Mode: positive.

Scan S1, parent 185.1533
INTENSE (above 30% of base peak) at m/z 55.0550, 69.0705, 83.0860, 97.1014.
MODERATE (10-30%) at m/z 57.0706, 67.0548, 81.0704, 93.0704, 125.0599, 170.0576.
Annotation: Ion formula C11H21O2+; adduct and structure open. Confidence 1.00. tR 0.1 min.
Peaks:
  m/z 55.0550 C4H7+ (C7H14O2 lost)
  m/z 57.0706 C4H9+ (C7H12O2 lost)
  m/z 67.0548 C5H7+ (C6H14O2 lost)
  m/z 69.0705 C5H9+ (C6H12O2 lost)
  m/z 81.0704 C6H9+ (C5H12O2 lost)
  m/z 83.0860 C6H11+ (C5H10O2 lost)
  m/z 93.0704 C7H9+ (C4H12O2 lost)
  m/z 97.1014 C7H13+ (C4H8O2 lost)

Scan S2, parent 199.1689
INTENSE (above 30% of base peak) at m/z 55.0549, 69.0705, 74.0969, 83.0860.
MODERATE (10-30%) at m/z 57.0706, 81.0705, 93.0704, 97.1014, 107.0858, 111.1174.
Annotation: Ion formula C12H23O2+; adduct and structure open. Confidence 1.00. tR 0.1 min.
Peaks:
  m/z 55.0549 C4H7+ (C8H16O2 lost)
  m/z 57.0706 C4H9+ (C8H14O2 lost)
  m/z 69.0705 C5H9+ (C7H14O2 lost)
  m/z 81.0705 C6H9+ (C6H14O2 lost)
  m/z 83.0860 C6H11+ (C6H12O2 lost)
  m/z 93.0704 C7H9+ (C5H14O2 lost)
  m/z 97.1014 C7H13+ (C5H10O2 lost)
  m/z 107.0858 C8H11+ (C4H12O2 lost)
  m/z 111.1174 C8H15+ (C4H8O2 lost)
Structure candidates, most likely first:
  5-Dodecanolide, CCCCCCCC1CCCC(=O)O1 as [M+H]+: 0.30
  3-hydroxylauric acid, CCCCCCCCCC(O)CC(=O)O as [M+H-H2O]+: 0.03
  none of these: 0.67

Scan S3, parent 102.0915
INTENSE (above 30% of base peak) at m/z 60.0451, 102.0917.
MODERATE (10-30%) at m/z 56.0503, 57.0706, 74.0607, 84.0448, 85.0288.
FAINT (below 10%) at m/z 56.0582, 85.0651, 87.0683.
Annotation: Ion formula C5H12NO+; adduct and structure open. Confidence 1.00. tR 0.1 min.
Peaks:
  m/z 56.0503 C3H6N+ (C2H6O lost)
  m/z 57.0706 C4H9+ (CH3NO lost)
  m/z 60.0451 C2H6NO+ (C3H6 lost)
  m/z 74.0607 C3H8NO+ (C2H4 lost)
  m/z 85.0651 C5H9O+ (NH3 lost)
  m/z 102.0917 C5H12NO+ precursor

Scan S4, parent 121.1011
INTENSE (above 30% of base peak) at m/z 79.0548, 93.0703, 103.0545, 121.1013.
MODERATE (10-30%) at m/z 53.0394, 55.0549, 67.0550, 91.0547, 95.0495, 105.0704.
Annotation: Ion formula C9H13+; adduct and structure open. Confidence 1.00. tR 0.2 min.
Peaks:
  m/z 53.0394 C4H5+ (C5H8 lost)
  m/z 55.0549 C4H7+ (C5H6 lost)
  m/z 67.0550 C5H7+ (C4H6 lost)
  m/z 79.0548 C6H7+ (C3H6 lost)
  m/z 91.0547 C7H7+ (C2H6 lost)
  m/z 93.0703 C7H9+ (C2H4 lost)
  m/z 105.0704 C8H9+ (CH4 lost)
  m/z 121.1013 C9H13+ precursor

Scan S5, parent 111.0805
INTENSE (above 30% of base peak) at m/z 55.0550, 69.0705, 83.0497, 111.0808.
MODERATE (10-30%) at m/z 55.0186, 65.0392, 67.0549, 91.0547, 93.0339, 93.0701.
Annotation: Ion formula C7H11O+; adduct and structure open. Confidence 1.00. tR 0.2 min.
Peaks:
  m/z 55.0186 C3H3O+ (C4H8 lost)
  m/z 55.0550 C4H7+ (C3H4O lost)
  m/z 65.0392 C5H5+ (C2H6O lost)
  m/z 67.0549 C5H7+ (C2H4O lost)
  m/z 69.0705 C5H9+ (C2H2O lost)
  m/z 83.0497 C5H7O+ (C2H4 lost)
  m/z 93.0701 C7H9+ (H2O lost)
  m/z 111.0808 C7H11O+ precursor

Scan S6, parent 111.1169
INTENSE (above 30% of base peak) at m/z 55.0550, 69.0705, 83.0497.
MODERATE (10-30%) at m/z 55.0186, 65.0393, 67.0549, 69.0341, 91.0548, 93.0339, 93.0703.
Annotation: Ion formula C8H15+; adduct and structure open. Confidence 0.97. tR 0.2 min.
Peaks:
  m/z 55.0550 C4H7+ (C4H8 lost)
  m/z 67.0549 C5H7+ (C3H8 lost)
  m/z 69.0705 C5H9+ (C3H6 lost)

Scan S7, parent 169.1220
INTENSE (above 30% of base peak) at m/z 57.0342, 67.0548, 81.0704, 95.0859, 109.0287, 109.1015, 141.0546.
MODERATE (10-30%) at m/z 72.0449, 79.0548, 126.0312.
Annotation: Ion formula C10H17O2+; adduct and structure open. Confidence 1.00. tR 0.2 min.
Peaks:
  m/z 57.0342 C3H5O+ (C7H12O lost)
  m/z 67.0548 C5H7+ (C5H10O2 lost)
  m/z 79.0548 C6H7+ (C4H10O2 lost)
  m/z 81.0704 C6H9+ (C4H8O2 lost)
  m/z 95.0859 C7H11+ (C3H6O2 lost)
  m/z 109.1015 C8H13+ (C2H4O2 lost)

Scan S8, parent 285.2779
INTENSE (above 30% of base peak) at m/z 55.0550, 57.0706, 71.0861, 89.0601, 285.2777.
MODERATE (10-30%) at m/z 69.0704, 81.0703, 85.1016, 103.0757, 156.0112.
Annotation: [M+H]+ of C18H36O2. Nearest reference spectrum Methyl heptadecanoate, C(CCCCCCCCCCCCCCC)C(=O)OC; the fit is partial, so an isomer is as likely. Lipid shorthand: FA 17:0 methyl ester. The spectrum does not place double bonds or branches. Compound class: Fatty Acyls. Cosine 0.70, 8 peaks. tR 0.2 min.
Peaks:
  m/z 57.0706 C4H9+
  m/z 69.0704 C5H9+
  m/z 71.0861 C5H11+
  m/z 81.0703 C6H9+
  m/z 103.0757 C5H11O2+ (C13H26 lost)
  m/z 285.2777 C18H37O2+ precursor

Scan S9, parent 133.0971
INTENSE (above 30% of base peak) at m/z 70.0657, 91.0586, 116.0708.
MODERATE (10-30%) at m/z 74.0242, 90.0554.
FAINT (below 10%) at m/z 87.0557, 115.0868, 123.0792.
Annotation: Ion formula C5H13N2O2+; adduct and structure open. Likely class: Carboxylic acids and derivatives. Confidence 1.00. tR 0.2 min.
Peaks:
  m/z 70.0657 C4H8N+ (CH5NO2 lost)
  m/z 74.0242 C2H4NO2+ (C3H9N lost)
  m/z 87.0557 C3H7N2O+ (C2H6O lost)
  m/z 90.0554 C3H8NO2+ (C2H5N lost)
  m/z 115.0868 C5H11N2O+ (H2O lost)
  m/z 116.0708 C5H10NO2+ (NH3 lost)

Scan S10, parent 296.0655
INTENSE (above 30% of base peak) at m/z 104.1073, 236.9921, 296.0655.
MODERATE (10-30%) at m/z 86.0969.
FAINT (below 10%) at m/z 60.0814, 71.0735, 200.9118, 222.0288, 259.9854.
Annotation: Glycero-3-phosphocholine, C[N+](C)(C)CCOP(=O)([O-])OCC(O)CO; C8H20NO6P, [M+K]+. No standard was run. Likely class: Glycerophospholipids. Confidence 0.95. tR 0.3 min.
Peaks:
  m/z 86.0969 C5H12N+
  m/z 104.1073 C5H14NO+ choline
  m/z 222.0288 C5H14KNO4P+ (C3H6O2 lost)
  m/z 236.9921 C5H11KO6P+ (C3H9N lost)
  m/z 296.0655 C8H20KNO6P+ precursor
Structure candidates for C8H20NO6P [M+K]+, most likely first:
  Glycero-3-phosphocholine, C[N+](C)(C)CCOP(=O)([O-])OCC(O)CO: 0.95
  none of these: 0.05

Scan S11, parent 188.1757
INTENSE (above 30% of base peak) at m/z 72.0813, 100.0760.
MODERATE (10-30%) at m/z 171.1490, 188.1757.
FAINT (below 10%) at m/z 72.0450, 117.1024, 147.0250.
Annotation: [M+H]+, C9H21N3O, CC(=O)NCCCNCCCCN, N1-Acetylspermidine [level 2]. Class: Organic acids and derivatives / Carboximidic acids and derivatives. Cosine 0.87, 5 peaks. tR 0.3 min.
Peaks:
  m/z 72.0450 C3H6NO+ (C6H16N2 lost)
  m/z 72.0813 C4H10N+ (C5H12N2O lost)
  m/z 100.0760 C5H10NO+ (C4H12N2 lost)
  m/z 117.1024 C5H13N2O+ (C4H9N lost)
  m/z 171.1490 C9H19N2O+ (NH3 lost)
  m/z 188.1757 C9H22N3O+ precursor

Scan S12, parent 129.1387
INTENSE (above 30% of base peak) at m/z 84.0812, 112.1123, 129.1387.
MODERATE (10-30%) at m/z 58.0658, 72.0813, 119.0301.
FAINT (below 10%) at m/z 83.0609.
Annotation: Ion formula C7H17N2+; adduct and structure open. Likely class: Organonitrogen compounds. May be an in-source fragment. Confidence 1.00. tR 0.3 min.
Peaks:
  m/z 58.0658 C3H8N+ (C4H9N lost)
  m/z 72.0813 C4H10N+ (C3H7N lost)
  m/z 84.0812 C5H10N+ (C2H7N lost)
  m/z 112.1123 C7H14N+ (NH3 lost)
  m/z 129.1387 C7H17N2+ precursor

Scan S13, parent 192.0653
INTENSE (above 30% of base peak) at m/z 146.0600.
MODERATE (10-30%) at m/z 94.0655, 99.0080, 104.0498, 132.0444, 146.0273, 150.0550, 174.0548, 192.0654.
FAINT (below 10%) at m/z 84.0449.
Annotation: Ion formula C10H10NO3+; adduct and structure open. Confidence 1.00. tR 0.4 min.
Peaks:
  m/z 84.0449 C4H6NO+ (C6H4O2 lost)
  m/z 94.0655 C6H8N+ (C4H2O3 lost)
  m/z 99.0080 C4H3O3+ (C6H7N lost)
  m/z 104.0498 C7H6N+ (C3H4O3 lost)
  m/z 132.0444 C8H6NO+ (C2H4O2 lost)
  m/z 146.0600 C9H8NO+ (CH2O2 lost)
  m/z 150.0550 C8H8NO2+ (C2H2O lost)
  m/z 174.0548 C10H8NO2+ (H2O lost)
  m/z 192.0654 C10H10NO3+ precursor

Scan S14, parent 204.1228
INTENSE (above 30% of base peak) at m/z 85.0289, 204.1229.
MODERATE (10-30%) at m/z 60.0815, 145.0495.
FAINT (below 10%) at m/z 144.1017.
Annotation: Ion formula C9H18NO4+; adduct and structure open. Likely class: Carboxylic acids and derivatives. Confidence 1.00. tR 0.4 min.
Peaks:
  m/z 60.0815 C3H10N+ (C6H8O4 lost)
  m/z 85.0289 C4H5O2+ (C5H13NO2 lost)
  m/z 145.0495 C6H9O4+ (C3H9N lost)
  m/z 204.1229 C9H18NO4+ precursor

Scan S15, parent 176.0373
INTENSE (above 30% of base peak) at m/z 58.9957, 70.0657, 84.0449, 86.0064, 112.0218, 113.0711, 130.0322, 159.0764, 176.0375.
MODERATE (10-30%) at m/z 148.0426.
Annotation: Ion formula C6H10NO3S+; adduct and structure open. Likely class: Carboxylic acids and derivatives. Confidence 0.99. tR 0.4 min.
Peaks:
  m/z 58.9957 C2H3S+ (C4H7NO3 lost)
  m/z 70.0657 C4H8N+ (C2H2O3S lost)
  m/z 84.0449 C4H6NO+ (C2H4O2S lost)
  m/z 86.0064 C3H4NS+ (C3H6O3 lost)
  m/z 112.0218 C5H6NS+ (CH2O2 + H2O lost)
  m/z 130.0322 C5H8NOS+ (CH2O2 lost)
  m/z 148.0426 C5H10NO2S+ (CO lost)
  m/z 176.0375 C6H10NO3S+ precursor
Structure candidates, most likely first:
  2-acetyl-1,3-thiazolidine-4-carboxylic acid, CC(=O)C1NC(C(=O)O)CS1 as [M+H]+: 0.13
  Lactoylcysteine, CC(O)C(=O)NC(CS)C(=O)O as [M+H-H2O]+: 0.03
  none of these: 0.84

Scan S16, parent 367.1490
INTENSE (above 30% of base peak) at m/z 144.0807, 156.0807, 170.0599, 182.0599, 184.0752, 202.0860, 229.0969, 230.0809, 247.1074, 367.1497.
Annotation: Formula C17H22N2O7 ([M+H]+), rings plus double bonds: 8. No structure assigned. tR 0.5 min.
Peaks:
  m/z 144.0807 C10H10N+
  m/z 156.0807 C11H10N+
  m/z 170.0599 C11H8NO+ (C6H15NO6 lost)
  m/z 182.0599 C12H8NO+ (C5H15NO6 lost)
  m/z 184.0752 C12H10NO+ (C5H13NO6 lost)
  m/z 202.0860 C12H12NO2+ (C5H11NO5 lost)
  m/z 229.0969 C13H13N2O2+ (C4H10O5 lost)
  m/z 230.0809 C13H12NO3+ (C4H11NO4 lost)
  m/z 247.1074 C13H15N2O3+ (C4H8O4 lost)
  m/z 367.1497 C17H23N2O7+ precursor

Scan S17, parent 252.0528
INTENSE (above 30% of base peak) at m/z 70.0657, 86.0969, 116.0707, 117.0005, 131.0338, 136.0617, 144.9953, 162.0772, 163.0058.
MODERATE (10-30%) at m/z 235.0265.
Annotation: Best ion formula, uncertain: C8H14NO6S+. Confidence 0.54. tR 0.5 min.
Peaks:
  m/z 70.0657 C4H8N+ (C4H6O6S lost)
  m/z 86.0969 C5H12N+ (C3H2O6S lost)
  m/z 116.0707 C5H10NO2+ (C3H4O4S lost)
  m/z 117.0005 C4H5O2S+ (C4H9NO4 lost)
  m/z 131.0338 C5H7O4+ (C3H7NO2S lost)
  m/z 136.0617 C4H10NO4+ (C4H4O2S lost)
  m/z 144.9953 C5H5O3S+ (C3H9NO3 lost)
  m/z 162.0772 C6H12NO4+ (C2H2O2S lost)
  m/z 163.0058 C5H7O4S+ (C3H7NO2 lost)
  m/z 235.0265 C8H11O6S+ (NH3 lost)

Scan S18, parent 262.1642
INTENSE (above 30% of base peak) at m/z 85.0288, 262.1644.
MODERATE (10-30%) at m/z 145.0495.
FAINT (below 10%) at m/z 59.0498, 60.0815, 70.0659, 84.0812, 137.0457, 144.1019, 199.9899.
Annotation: Level 3: CAR 5:0;O | C12H23NO5 | [M+H]+. tR 0.5 min.
Peaks:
  m/z 59.0498 C3H7O+
  m/z 60.0815 C3H10N+
  m/z 85.0288 C4H5O2+ (C8H19NO3 lost)
  m/z 145.0495 C6H9O4+ (C6H15NO lost)
  m/z 262.1644 C12H24NO5+ precursor

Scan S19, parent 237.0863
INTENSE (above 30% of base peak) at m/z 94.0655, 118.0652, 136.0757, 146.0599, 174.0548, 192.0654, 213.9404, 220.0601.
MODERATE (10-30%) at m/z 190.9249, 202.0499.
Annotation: Level 3: C11H12N2O4 | [M+H]+ | Formylkynurenine or isomer | C(N)(CC(=O)c1ccccc1NC=O)C(=O)O. Belongs to Organic oxygen compounds / Organooxygen compounds. tR 0.5 min.
Peaks:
  m/z 94.0655 C6H8N+ (C5H5NO4 lost)
  m/z 118.0652 C8H8N+ (C3H5NO4 lost)
  m/z 136.0757 C8H10NO+ (C3H3NO3 lost)
  m/z 146.0599 C9H8NO+ (C2H5NO3 lost)
  m/z 174.0548 C10H8NO2+ (CH5NO2 lost)
  m/z 192.0654 C10H10NO3+ (CH3NO lost)
  m/z 202.0499 C11H8NO3+ (H2O + NH3 lost)
  m/z 220.0601 C11H10NO4+ (NH3 lost)

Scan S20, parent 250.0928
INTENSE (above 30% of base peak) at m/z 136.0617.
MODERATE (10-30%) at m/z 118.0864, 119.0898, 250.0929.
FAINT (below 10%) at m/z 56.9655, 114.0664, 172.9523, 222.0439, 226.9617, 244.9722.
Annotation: Ion formula C10H12N5O3+; adduct and structure open. May be an in-source fragment. Confidence 0.97. tR 0.5 min.
Peaks:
  m/z 114.0664 C4H8N3O+ (C6H4N2O2 lost)
  m/z 136.0617 C5H6N5+ (C5H6O3 lost)
  m/z 250.0929 C10H12N5O3+ precursor

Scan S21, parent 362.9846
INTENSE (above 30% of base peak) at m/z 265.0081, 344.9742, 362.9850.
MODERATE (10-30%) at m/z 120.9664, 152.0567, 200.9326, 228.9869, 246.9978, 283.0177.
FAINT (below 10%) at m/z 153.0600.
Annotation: Likely formula C6H14O12P2 ([M+Na]+, ion C6H14NaO12P2+). Likely class: Organooxygen compounds. Confidence 0.98. tR 0.6 min.
Peaks:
  m/z 200.9326 H4NaO7P2+ (C6H10O5 lost)
  m/z 228.9869 CH11O9P2+ (C5H3NaO3 lost)
  m/z 265.0081 C6H11NaO8P+ (H3PO4 lost)
  m/z 344.9742 C6H12NaO11P2+ (H2O lost)
  m/z 362.9850 C6H14NaO12P2+ precursor
Structure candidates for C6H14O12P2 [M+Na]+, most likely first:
  1,6-di-O-phosphono-fructose, O=C(COP(=O)(O)O)C(O)C(O)C(O)COP(=O)(O)O: 0.48
  Fosfructose, O=P(O)(O)OCC1OC(O)(COP(=O)(O)O)C(O)C1O: 0.13
  O=C(COP(=O)(O)O)C(O)C(O)C(CO)OP(=O)(O)O: 0.05
  O=C(CO)C(OP(=O)(O)O)C(O)C(O)COP(=O)(O)O: 0.04
  none of these: 0.30

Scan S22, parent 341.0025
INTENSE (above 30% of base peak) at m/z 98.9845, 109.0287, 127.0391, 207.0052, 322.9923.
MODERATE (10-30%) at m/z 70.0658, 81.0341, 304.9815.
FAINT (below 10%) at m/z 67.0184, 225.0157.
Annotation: Level 2: Fosfructose | C6H14O12P2 | [M+H]+ | O=P(O)(O)OCC1OC(O)(COP(=O)(O)O)C(O)C1O No standard was run, so an isomer is possible. Belongs to Organooxygen compounds. tR 0.7 min.
Peaks:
  m/z 67.0184 C4H3O+
  m/z 81.0341 C5H5O+
  m/z 98.9845 H4O4P+
  m/z 109.0287 C6H5O2+
  m/z 127.0391 C6H7O3+
  m/z 304.9815 C6H11O10P2+ (2 H2O lost)
  m/z 322.9923 C6H13O11P2+ (H2O lost)

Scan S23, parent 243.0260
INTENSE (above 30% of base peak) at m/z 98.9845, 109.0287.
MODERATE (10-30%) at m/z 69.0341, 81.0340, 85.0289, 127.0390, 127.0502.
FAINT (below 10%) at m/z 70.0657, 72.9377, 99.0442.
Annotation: Ion formula C6H12O8P+; adduct and structure open. Likely class: Organooxygen compounds. Confidence 1.00. tR 0.7 min.
Peaks:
  m/z 69.0341 C4H5O+ (C2H7O7P lost)
  m/z 81.0340 C5H5O+ (CH7O7P lost)
  m/z 85.0289 C4H5O2+ (C2H7O6P lost)
  m/z 98.9845 H4O4P+ (C6H8O4 lost)
  m/z 99.0442 C5H7O2+ (CH5O6P lost)
  m/z 109.0287 C6H5O2+ (H7O6P lost)
  m/z 127.0390 C6H7O3+ (H5O5P lost)

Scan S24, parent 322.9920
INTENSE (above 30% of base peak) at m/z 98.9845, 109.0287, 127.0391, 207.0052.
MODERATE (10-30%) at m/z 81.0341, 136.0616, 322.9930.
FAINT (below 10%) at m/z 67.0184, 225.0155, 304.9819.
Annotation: Ion formula C6H13O11P2+; adduct and structure open. Likely class: Organooxygen compounds. Confidence 1.00. tR 0.7 min.
Peaks:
  m/z 67.0184 C4H3O+
  m/z 81.0341 C5H5O+
  m/z 98.9845 H4O4P+
  m/z 109.0287 C6H5O2+
  m/z 127.0391 C6H7O3+ (H6O8P2 lost)
  m/z 225.0155 C6H10O7P+ (H3PO4 lost)
  m/z 304.9819 C6H11O10P2+ (H2O lost)
  m/z 322.9930 C6H13O11P2+ precursor
Structure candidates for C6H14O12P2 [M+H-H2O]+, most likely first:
  Fosfructose, O=P(O)(O)OCC1OC(O)(COP(=O)(O)O)C(O)C1O: 0.30
  1,6-di-O-phosphono-fructose, O=C(COP(=O)(O)O)C(O)C(O)C(O)COP(=O)(O)O: 0.07
  none of these: 0.63

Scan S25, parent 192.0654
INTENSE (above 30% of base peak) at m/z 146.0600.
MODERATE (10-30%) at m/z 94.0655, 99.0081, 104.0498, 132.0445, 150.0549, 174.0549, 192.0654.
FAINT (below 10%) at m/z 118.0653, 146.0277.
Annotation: Ion formula C10H10NO3+; adduct and structure open. May be an in-source fragment. Confidence 1.00. tR 0.7 min.
Peaks:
  m/z 94.0655 C6H8N+ (C4H2O3 lost)
  m/z 99.0081 C4H3O3+ (C6H7N lost)
  m/z 104.0498 C7H6N+ (C3H4O3 lost)
  m/z 118.0653 C8H8N+ (C2H2O3 lost)
  m/z 132.0445 C8H6NO+ (C2H4O2 lost)
  m/z 146.0600 C9H8NO+ (CH2O2 lost)
  m/z 150.0549 C8H8NO2+ (C2H2O lost)
  m/z 174.0549 C10H8NO2+ (H2O lost)
  m/z 192.0654 C10H10NO3+ precursor

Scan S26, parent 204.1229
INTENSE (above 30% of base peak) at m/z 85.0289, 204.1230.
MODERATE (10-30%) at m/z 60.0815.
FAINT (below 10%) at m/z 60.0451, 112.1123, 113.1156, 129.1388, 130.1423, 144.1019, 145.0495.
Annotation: Ion formula C9H18NO4+; adduct and structure open. Likely class: Carboxylic acids and derivatives. Confidence 1.00. tR 0.8 min.
Peaks:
  m/z 60.0451 C2H6NO+ (C7H12O3 lost)
  m/z 60.0815 C3H10N+ (C6H8O4 lost)
  m/z 85.0289 C4H5O2+ (C5H13NO2 lost)
  m/z 112.1123 C7H14N+ (C2H4O4 lost)
  m/z 145.0495 C6H9O4+ (C3H9N lost)
  m/z 204.1230 C9H18NO4+ precursor

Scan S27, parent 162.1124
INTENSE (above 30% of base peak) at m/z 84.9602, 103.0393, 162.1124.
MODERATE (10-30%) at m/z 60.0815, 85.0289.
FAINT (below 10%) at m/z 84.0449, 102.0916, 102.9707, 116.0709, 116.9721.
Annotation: Ion formula C7H16NO3+; adduct and structure open. Likely class: Organonitrogen compounds. Confidence 1.00. tR 0.8 min.
Peaks:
  m/z 60.0815 C3H10N+ (C4H6O3 lost)
  m/z 84.0449 C4H6NO+ (C3H10O2 lost)
  m/z 85.0289 C4H5O2+ (C3H11NO lost)
  m/z 102.0916 C5H12NO+ (C2H4O2 lost)
  m/z 103.0393 C4H7O3+ (C3H9N lost)
  m/z 116.0709 C5H10NO2+ (C2H6O lost)
  m/z 162.1124 C7H16NO3+ precursor

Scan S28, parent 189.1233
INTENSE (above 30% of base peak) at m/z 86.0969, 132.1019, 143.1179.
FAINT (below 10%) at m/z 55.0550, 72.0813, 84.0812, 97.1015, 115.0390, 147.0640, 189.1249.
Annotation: Likely formula C8H16N2O3 ([M+H]+, ion C8H17N2O3+). Likely class: Carboxylic acids and derivatives. Confidence 0.93. tR 0.8 min.
Peaks:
  m/z 55.0550 C4H7+ (C4H10N2O3 lost)
  m/z 72.0813 C4H10N+ (C4H7NO3 lost)
  m/z 84.0812 C5H10N+ (C3H7NO3 lost)
  m/z 86.0969 C5H12N+ (C3H5NO3 lost)
  m/z 132.1019 C6H14NO2+ (C2H3NO lost)
  m/z 143.1179 C7H15N2O+ (CH2O2 lost)
  m/z 189.1249 C8H17N2O3+ precursor
Structure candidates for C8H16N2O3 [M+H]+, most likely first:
  Gly-Ile, CCC(C)C(NC(=O)CN)C(=O)O: 0.15
  Gly-Leu, CC(C)CC(NC(=O)CN)C(=O)O: 0.12
  none of these: 0.73

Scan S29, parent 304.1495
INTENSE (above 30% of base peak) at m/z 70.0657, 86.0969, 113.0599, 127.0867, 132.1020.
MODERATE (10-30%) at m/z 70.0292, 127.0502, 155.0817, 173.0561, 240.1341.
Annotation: Likely formula C12H21N3O6 ([M+H]+, ion C12H22N3O6+). Confidence 0.96. tR 0.9 min.
Peaks:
  m/z 70.0292 C3H4NO+
  m/z 70.0657 C4H8N+
  m/z 86.0969 C5H12N+
  m/z 113.0599 C6H9O2+ (C6H13N3O4 lost)
  m/z 127.0502 C5H7N2O2+ (C7H15NO4 lost)
  m/z 127.0867 C6H11N2O+ (C6H11NO5 lost)
  m/z 132.1020 C6H14NO2+ (C6H8N2O4 lost)
  m/z 155.0817 C7H11N2O2+ (C5H11NO4 lost)
  m/z 173.0561 C6H9N2O4+ (C6H13NO2 lost)
  m/z 240.1341 C11H18N3O3+ (CH2O2 + H2O lost)
Structure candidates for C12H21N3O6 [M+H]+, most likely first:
  Gly-Asp-Ile, CCC(C)C(NC(=O)C(CC(=O)O)NC(=O)CN)C(=O)O: 0.08
  Gly-Asp-Leu, CC(C)CC(NC(=O)C(CC(=O)O)NC(=O)CN)C(=O)O: 0.05
  none of these: 0.87

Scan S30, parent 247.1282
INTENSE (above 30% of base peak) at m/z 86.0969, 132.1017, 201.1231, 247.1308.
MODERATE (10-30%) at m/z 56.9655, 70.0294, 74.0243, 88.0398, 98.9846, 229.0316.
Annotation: Likely formula C10H18N2O5 ([M+H]+, ion C10H19N2O5+). Confidence 0.92. tR 1.0 min.
Peaks:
  m/z 70.0294 C3H4NO+ (C7H15NO4 lost)
  m/z 74.0243 C2H4NO2+ (C8H15NO3 lost)
  m/z 86.0969 C5H12N+ (C5H7NO5 lost)
  m/z 88.0398 C3H6NO2+ (C7H13NO3 lost)
  m/z 132.1017 C6H14NO2+ (C4H5NO3 lost)
  m/z 201.1231 C9H17N2O3+ (CH2O2 lost)
  m/z 247.1308 C10H19N2O5+ precursor
Structure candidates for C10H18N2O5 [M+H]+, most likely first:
  beta-Aspartylleucine, CC(C)CC(NC(=O)CC(N)C(=O)O)C(=O)O: 0.43
  Asp-Ile, CCC(C)C(NC(=O)C(N)CC(=O)O)C(=O)O: 0.03
  none of these: 0.54

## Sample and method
Organism: Golden Syrian hamster
Instrument: Q Exactive Plus
Health: infected with Leishmania donovani
Material: spleen
Method: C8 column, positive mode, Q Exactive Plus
Treatment: no antibiotics
Study: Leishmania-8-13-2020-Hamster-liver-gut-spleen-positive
